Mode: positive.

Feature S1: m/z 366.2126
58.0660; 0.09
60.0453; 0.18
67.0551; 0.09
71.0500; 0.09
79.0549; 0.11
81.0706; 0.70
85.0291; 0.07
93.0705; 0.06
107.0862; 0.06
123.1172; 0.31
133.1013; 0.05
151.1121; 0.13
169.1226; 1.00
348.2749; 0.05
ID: Ion formula C16H32NO8+; adduct and structure open. Confidence 0.99. CE 27.5.
Peaks:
67.0551 C5H7+
71.0500 C4H7O+
79.0549 C6H7+
81.0706 C6H9+
85.0291 C4H5O2+
93.0705 C7H9+
107.0862 C8H11+
123.1172 C9H15+
133.1013 C10H13+
151.1121 C10H15O+
169.1226 C10H17O2+

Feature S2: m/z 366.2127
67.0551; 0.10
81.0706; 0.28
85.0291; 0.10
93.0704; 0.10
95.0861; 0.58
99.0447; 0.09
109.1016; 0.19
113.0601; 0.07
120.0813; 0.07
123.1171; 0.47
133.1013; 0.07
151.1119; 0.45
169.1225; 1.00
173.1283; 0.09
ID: Ion formula C16H32NO8+; adduct and structure open. Confidence 1.00. CE 27.5.
Peaks:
67.0551 C5H7+
81.0706 C6H9+
85.0291 C4H5O2+
93.0704 C7H9+
95.0861 C7H11+
99.0447 C5H7O2+
109.1016 C8H13+
113.0601 C6H9O2+
123.1171 C9H15+
133.1013 C10H13+
151.1119 C10H15O+
169.1225 C10H17O2+

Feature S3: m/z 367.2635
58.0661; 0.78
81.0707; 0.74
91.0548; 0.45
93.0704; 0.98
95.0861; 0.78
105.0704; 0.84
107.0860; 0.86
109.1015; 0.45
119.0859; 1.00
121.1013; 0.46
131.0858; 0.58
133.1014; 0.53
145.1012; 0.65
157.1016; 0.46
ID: Ion formula C25H35O2+; adduct and structure open. Likely class: Prenol lipids. Confidence 0.99. CE 27.5.
Candidates, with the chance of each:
CC(C=O)=CC=CC=C(C)C=CC=C(C)C=CC1C(C)=CC(O)CC1(C)C as [M+H]+ 19%
CC(C=O)=CC=CC=C(C)C=CC=C(C)C=CC1(O)C(C)(C)CCCC1(C)O as [M+H-H2O]+ 8%
not listed 73%
Peaks:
81.0707 C6H9+
91.0548 C7H7+
93.0704 C7H9+
95.0861 C7H11+
105.0704 C8H9+
107.0860 C8H11+
109.1015 C8H13+
119.0859 C9H11+
121.1013 C9H13+
131.0858 C10H11+
133.1014 C10H13+
145.1012 C11H13+
157.1016 C12H13+

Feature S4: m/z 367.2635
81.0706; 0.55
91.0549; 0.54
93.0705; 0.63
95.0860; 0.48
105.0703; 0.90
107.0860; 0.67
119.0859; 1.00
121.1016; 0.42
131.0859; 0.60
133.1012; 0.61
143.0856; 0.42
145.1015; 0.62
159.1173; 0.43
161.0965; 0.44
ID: Ion formula C25H35O2+; adduct and structure open. Likely class: Prenol lipids. Confidence 0.99. CE 27.5.
Peaks:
81.0706 C6H9+
91.0549 C7H7+
93.0705 C7H9+
95.0860 C7H11+
105.0703 C8H9+
107.0860 C8H11+
119.0859 C9H11+
121.1016 C9H13+
131.0859 C10H11+
133.1012 C10H13+
143.0856 C11H11+
145.1015 C11H13+
159.1173 C12H15+
161.0965 C11H13O+

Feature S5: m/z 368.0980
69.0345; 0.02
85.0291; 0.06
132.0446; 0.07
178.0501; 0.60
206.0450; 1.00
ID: Ion formula C16H18NO9+; adduct and structure open. Confidence 1.00. CE 27.5.
Peaks:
85.0291 C4H5O2+
132.0446 C8H6NO+
178.0501 C9H8NO3+
206.0450 C10H8NO4+

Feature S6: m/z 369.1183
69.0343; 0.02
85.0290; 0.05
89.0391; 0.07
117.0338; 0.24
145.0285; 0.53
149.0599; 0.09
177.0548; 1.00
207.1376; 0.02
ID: C17H20O9, seen as [M+H]+. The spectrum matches 4-Feruloylquinic acid, COc1cc(C=CC(=O)OC2C(O)CC(O)(C(=O)O)CC2O)ccc1O (MSI level 2). Alternative with the same formula: 3-O-Feruloylquinic acid (COc1cc(C=CC(=O)OC2CC(O)(C(=O)O)CC(O)C2O)ccc1O). Compound class: Organic oxygen compounds > Organooxygen compounds. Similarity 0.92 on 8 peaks. CE 27.5.
Peaks:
89.0391 C7H5+
117.0338 C8H5O+
145.0285 C9H5O2+
149.0599 C9H9O2+
177.0548 C10H9O3+

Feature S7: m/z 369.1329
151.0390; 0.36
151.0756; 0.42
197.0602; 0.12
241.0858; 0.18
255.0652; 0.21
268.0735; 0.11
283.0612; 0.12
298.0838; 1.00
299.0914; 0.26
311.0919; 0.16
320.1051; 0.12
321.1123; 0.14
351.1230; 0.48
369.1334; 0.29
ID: Ion formula C21H21O6+; adduct and structure open. Confidence 0.99. CE 27.5.
Peaks:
151.0390 C8H7O3+
151.0756 C9H11O2+
197.0602 C13H9O2+
241.0858 C15H13O3+
255.0652 C15H11O4+
268.0735 C16H12O4+•
283.0612 C16H11O5+ (loss of C5H10O)
298.0838 C17H14O5+•
299.0914 C17H15O5+ (loss of C4H6O)
311.0919 C18H15O5+ (loss of C3H6O)
320.1051 C20H16O4+•
321.1123 C20H17O4+ (loss of CH4O2)
351.1230 C21H19O5+ (loss of H2O)
369.1334 C21H21O6+ precursor

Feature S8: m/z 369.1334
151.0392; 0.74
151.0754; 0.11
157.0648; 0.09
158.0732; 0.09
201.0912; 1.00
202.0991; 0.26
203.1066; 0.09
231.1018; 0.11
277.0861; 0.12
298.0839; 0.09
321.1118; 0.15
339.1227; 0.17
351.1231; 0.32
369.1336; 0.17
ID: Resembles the [M+H-H2O]+ spectrum of 6-[3-(3,4-dimethoxyphenyl)-1,3,3a,4,6,6a-hexahydrofuro[3,4-c]furan-6-yl]-4-methoxy-1,3-benzodioxole (COc1ccc(C2OCC3C(c4cc(OC)c5c(c4)OCO5)OCC23)cc1OC, m/z 383.1489); the precursor differs by -CH2. Ion formula C21H21O6+. The formula is firmer than the structure. CE 27.5.
Peaks:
151.0392 C8H7O3+
151.0754 C9H11O2+
157.0648 C11H9O+
201.0912 C13H13O2+
203.1066 C13H15O2+
231.1018 C14H15O3+
277.0861 C18H13O3+ (loss of C3H8O3)
321.1118 C20H17O4+ (loss of CH4O2)
339.1227 C20H19O5+ (loss of CH2O)
351.1231 C21H19O5+ (loss of H2O)
369.1336 C21H21O6+ precursor

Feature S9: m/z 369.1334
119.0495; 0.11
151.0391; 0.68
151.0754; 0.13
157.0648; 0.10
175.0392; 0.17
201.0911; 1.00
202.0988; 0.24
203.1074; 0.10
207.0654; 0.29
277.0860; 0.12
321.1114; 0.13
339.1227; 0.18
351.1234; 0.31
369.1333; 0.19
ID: Ion formula C21H21O6+; adduct and structure open. Confidence 1.00. CE 27.5.
Peaks:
119.0495 C8H7O+
151.0391 C8H7O3+
151.0754 C9H11O2+
157.0648 C11H9O+
175.0392 C10H7O3+
201.0911 C13H13O2+
202.0988 C13H14O2+•
203.1074 C13H15O2+
207.0654 C11H11O4+
277.0860 C18H13O3+ (loss of C3H8O3)
339.1227 C20H19O5+ (loss of CH2O)
351.1234 C21H19O5+ (loss of H2O)
369.1333 C21H21O6+ precursor

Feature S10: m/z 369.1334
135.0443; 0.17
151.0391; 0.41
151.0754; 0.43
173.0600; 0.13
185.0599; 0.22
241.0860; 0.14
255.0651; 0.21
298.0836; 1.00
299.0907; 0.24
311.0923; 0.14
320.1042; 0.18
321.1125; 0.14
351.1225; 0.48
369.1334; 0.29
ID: Ion formula C21H21O6+; adduct and structure open. Confidence 0.99. CE 27.5.
Peaks:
135.0443 C8H7O2+
151.0391 C8H7O3+
151.0754 C9H11O2+
173.0600 C11H9O2+
185.0599 C12H9O2+
241.0860 C15H13O3+
255.0651 C15H11O4+
298.0836 C17H14O5+•
311.0923 C18H15O5+ (loss of C3H6O)
320.1042 C20H16O4+•
321.1125 C20H17O4+ (loss of CH4O2)
351.1225 C21H19O5+ (loss of H2O)
369.1334 C21H21O6+ precursor

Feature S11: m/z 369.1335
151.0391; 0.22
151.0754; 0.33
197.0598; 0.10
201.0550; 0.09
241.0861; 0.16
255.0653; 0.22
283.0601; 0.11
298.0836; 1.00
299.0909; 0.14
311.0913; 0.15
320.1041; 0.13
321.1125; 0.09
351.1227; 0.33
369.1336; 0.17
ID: Ion formula C21H21O6+; adduct and structure open. Confidence 0.99. CE 27.5.
Peaks:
151.0391 C8H7O3+
151.0754 C9H11O2+
197.0598 C13H9O2+
201.0550 C12H9O3+
241.0861 C15H13O3+
255.0653 C15H11O4+
283.0601 C16H11O5+ (loss of C5H10O)
298.0836 C17H14O5+•
311.0913 C18H15O5+ (loss of C3H6O)
320.1041 C20H16O4+•
321.1125 C20H17O4+ (loss of CH4O2)
351.1227 C21H19O5+ (loss of H2O)
369.1336 C21H21O6+ precursor

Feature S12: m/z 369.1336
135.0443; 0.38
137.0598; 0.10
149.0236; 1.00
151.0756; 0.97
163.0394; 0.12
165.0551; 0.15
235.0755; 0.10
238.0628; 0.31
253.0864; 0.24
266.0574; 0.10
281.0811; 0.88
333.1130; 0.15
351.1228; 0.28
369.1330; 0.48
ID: Ion formula C21H21O6+; adduct and structure open. Confidence 1.00. CE 27.5.
Peaks:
135.0443 C8H7O2+
137.0598 C8H9O2+
149.0236 C8H5O3+
151.0756 C9H11O2+
163.0394 C9H7O3+
165.0551 C9H9O3+
235.0755 C16H11O2+
238.0628 C15H10O3+•
253.0864 C16H13O3+
266.0574 C16H10O4+•
281.0811 C17H13O4+ (loss of C4H8O2)
333.1130 C21H17O4+ (loss of 2 H2O)
351.1228 C21H19O5+ (loss of H2O)
369.1330 C21H21O6+ precursor

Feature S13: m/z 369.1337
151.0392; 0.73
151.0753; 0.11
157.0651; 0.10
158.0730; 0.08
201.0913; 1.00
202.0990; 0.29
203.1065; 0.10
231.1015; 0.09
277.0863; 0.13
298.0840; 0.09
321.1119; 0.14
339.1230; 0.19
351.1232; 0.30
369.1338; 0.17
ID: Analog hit: 6-[3-(3,4-dimethoxyphenyl)-1,3,3a,4,6,6a-hexahydrofuro[3,4-c]furan-6-yl]-4-methoxy-1,3-benzodioxole | COc1ccc(C2OCC3C(c4cc(OC)c5c(c4)OCO5)OCC23)cc1OC | [M+H-H2O]+ | delta -14.0157 | -CH2. That gives C21H21O6+. The link is tentative. CE 27.5.
Peaks:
151.0392 C8H7O3+
151.0753 C9H11O2+
157.0651 C11H9O+
201.0913 C13H13O2+
203.1065 C13H15O2+
231.1015 C14H15O3+
277.0863 C18H13O3+ (loss of C3H8O3)
321.1119 C20H17O4+ (loss of CH4O2)
339.1230 C20H19O5+ (loss of CH2O)
351.1232 C21H19O5+ (loss of H2O)
369.1338 C21H21O6+ precursor

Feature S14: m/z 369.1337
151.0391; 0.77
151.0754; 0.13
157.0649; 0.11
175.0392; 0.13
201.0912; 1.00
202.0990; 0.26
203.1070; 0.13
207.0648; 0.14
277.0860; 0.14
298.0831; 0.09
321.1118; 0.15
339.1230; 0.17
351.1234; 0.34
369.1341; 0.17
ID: Ion formula C21H21O6+; adduct and structure open. Confidence 1.00. CE 27.5.
Peaks:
151.0391 C8H7O3+
151.0754 C9H11O2+
157.0649 C11H9O+
175.0392 C10H7O3+
201.0912 C13H13O2+
202.0990 C13H14O2+•
203.1070 C13H15O2+
207.0648 C11H11O4+
277.0860 C18H13O3+ (loss of C3H8O3)
321.1118 C20H17O4+ (loss of CH4O2)
339.1230 C20H19O5+ (loss of CH2O)
351.1234 C21H19O5+ (loss of H2O)
369.1341 C21H21O6+ precursor

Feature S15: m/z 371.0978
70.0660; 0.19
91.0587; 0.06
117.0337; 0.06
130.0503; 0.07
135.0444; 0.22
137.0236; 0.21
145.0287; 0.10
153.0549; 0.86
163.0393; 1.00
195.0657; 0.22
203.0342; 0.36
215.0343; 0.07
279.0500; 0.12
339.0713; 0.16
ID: Level 4: C16H19O10+. CE 27.5.
Peaks:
117.0337 C8H5O+
135.0444 C8H7O2+
137.0236 C7H5O3+
145.0287 C9H5O2+
153.0549 C8H9O3+
163.0393 C9H7O3+
195.0657 C10H11O4+
203.0342 C11H7O4+
279.0500 C13H11O7+ (loss of C3H8O3)
339.0713 C15H15O9+ (loss of CH4O)

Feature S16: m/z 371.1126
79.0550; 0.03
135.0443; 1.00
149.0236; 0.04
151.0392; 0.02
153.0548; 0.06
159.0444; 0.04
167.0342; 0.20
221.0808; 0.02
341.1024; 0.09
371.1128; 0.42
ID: Likely formula C20H18O7 ([M+H]+, ion C20H19O7+). Confidence 0.84. CE 27.5.
Peaks:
135.0443 C8H7O2+
149.0236 C8H5O3+
153.0548 C8H9O3+
159.0444 C10H7O2+
167.0342 C8H7O4+
341.1024 C19H17O6+ (loss of CH2O)
371.1128 C20H19O7+ precursor

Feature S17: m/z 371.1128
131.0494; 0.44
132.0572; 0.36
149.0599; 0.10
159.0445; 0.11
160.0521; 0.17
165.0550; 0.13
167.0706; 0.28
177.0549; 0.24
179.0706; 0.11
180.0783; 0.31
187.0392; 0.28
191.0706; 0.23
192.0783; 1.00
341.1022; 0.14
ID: Likely formula C20H18O7 ([M+H]+, ion C20H19O7+). Confidence 0.91. CE 27.5.
Candidates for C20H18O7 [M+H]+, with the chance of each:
COc1cc(C2Oc3c(ccc4c3C=CC4=O)OC2CO)cc(OC)c1O (in silico) 7%
COc1cc(C2Oc3ccc4c(c3OC2CO)C(=O)C=C4)cc(OC)c1O (in silico) 3%
not listed 90%
Peaks:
131.0494 C9H7O+
132.0572 C9H8O+•
149.0599 C9H9O2+
159.0445 C10H7O2+
160.0521 C10H8O2+•
165.0550 C9H9O3+
167.0706 C9H11O3+
177.0549 C10H9O3+
179.0706 C10H11O3+
180.0783 C10H12O3+•
187.0392 C11H7O3+
191.0706 C11H11O3+
192.0783 C11H12O3+•
341.1022 C19H17O6+ (loss of CH2O)

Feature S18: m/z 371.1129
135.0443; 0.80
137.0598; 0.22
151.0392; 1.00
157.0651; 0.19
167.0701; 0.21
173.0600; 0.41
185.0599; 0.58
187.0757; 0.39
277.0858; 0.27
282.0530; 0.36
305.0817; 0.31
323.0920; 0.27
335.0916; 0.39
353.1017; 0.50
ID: Likely formula C20H18O7 ([M+H]+, ion C20H19O7+). Confidence 0.93. CE 27.5.
Candidates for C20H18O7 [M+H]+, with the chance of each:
sesamolin, c1cc2c(cc1OC1OCC3C(c4ccc5c(c4)OCO5)OCC13)OCO2 30%
Episesaminol, Oc1cc2c(cc1C1OCC3C(c4ccc5c(c4)OCO5)OCC13)OCO2 30%
Oc1cc(C2OCC3C(c4ccc5c(c4)OCO5)OCC23)cc2c1OCO2 5%
Oc1c(C2OCC3C(c4ccc5c(c4)OCO5)OCC23)ccc2c1OCO2 5%
c1cc2c(cc1C1OCC3C(COC3c3ccc4c(c3)OCO4)O1)OCO2 5%
not listed 25%
Peaks:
135.0443 C8H7O2+
137.0598 C8H9O2+
151.0392 C8H7O3+
157.0651 C11H9O+
167.0701 C9H11O3+
173.0600 C11H9O2+
185.0599 C12H9O2+
187.0757 C12H11O2+
277.0858 C18H13O3+ (loss of C2H6O4)
282.0530 C16H10O5+•
305.0817 C19H13O4+ (loss of CH6O3)
323.0920 C19H15O5+ (loss of CH4O2)
335.0916 C20H15O5+ (loss of 2 H2O)
353.1017 C20H17O6+ (loss of H2O)

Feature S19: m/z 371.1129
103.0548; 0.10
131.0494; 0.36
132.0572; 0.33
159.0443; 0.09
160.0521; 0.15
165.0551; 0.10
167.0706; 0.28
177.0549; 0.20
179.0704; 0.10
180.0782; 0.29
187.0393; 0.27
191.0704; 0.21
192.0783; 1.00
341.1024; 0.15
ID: Likely formula C20H18O7 ([M+H]+, ion C20H19O7+). Confidence 0.91. CE 27.5.
Candidates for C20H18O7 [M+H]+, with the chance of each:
COc1cc(C2Oc3c(ccc4c3C=CC4=O)OC2CO)cc(OC)c1O (in silico) 7%
COc1cc(C2Oc3ccc4c(c3OC2CO)C(=O)C=C4)cc(OC)c1O (in silico) 3%
not listed 90%
Peaks:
103.0548 C8H7+
131.0494 C9H7O+
132.0572 C9H8O+•
159.0443 C10H7O2+
160.0521 C10H8O2+•
165.0551 C9H9O3+
167.0706 C9H11O3+
177.0549 C10H9O3+
179.0704 C10H11O3+
180.0782 C10H12O3+•
187.0393 C11H7O3+
191.0704 C11H11O3+
192.0783 C11H12O3+•
341.1024 C19H17O6+ (loss of CH2O)

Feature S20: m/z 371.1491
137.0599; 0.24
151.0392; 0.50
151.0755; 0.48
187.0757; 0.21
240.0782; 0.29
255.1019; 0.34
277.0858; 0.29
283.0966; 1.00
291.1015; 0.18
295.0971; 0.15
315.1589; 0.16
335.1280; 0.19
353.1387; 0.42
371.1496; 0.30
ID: Ion formula C21H23O6+; adduct and structure open. Confidence 0.99. CE 27.5.
Peaks:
137.0599 C8H9O2+
151.0392 C8H7O3+
151.0755 C9H11O2+
187.0757 C12H11O2+
240.0782 C15H12O3+•
255.1019 C16H15O3+
277.0858 C18H13O3+ (loss of C3H10O3)
283.0966 C17H15O4+ (loss of C4H8O2)
291.1015 C19H15O3+ (loss of C2H8O3)
295.0971 C18H15O4+ (loss of C3H8O2)
315.1589 C19H23O4+ (loss of C2O2)
335.1280 C21H19O4+ (loss of 2 H2O)
353.1387 C21H21O5+ (loss of H2O)
371.1496 C21H23O6+ precursor

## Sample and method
Organism listed for the study: Zanthoxylum armatum
MS platform: Q Exactive
Title: Reference metabolome of Zanthoxylum armatum, several tissues, redundant spectra removed
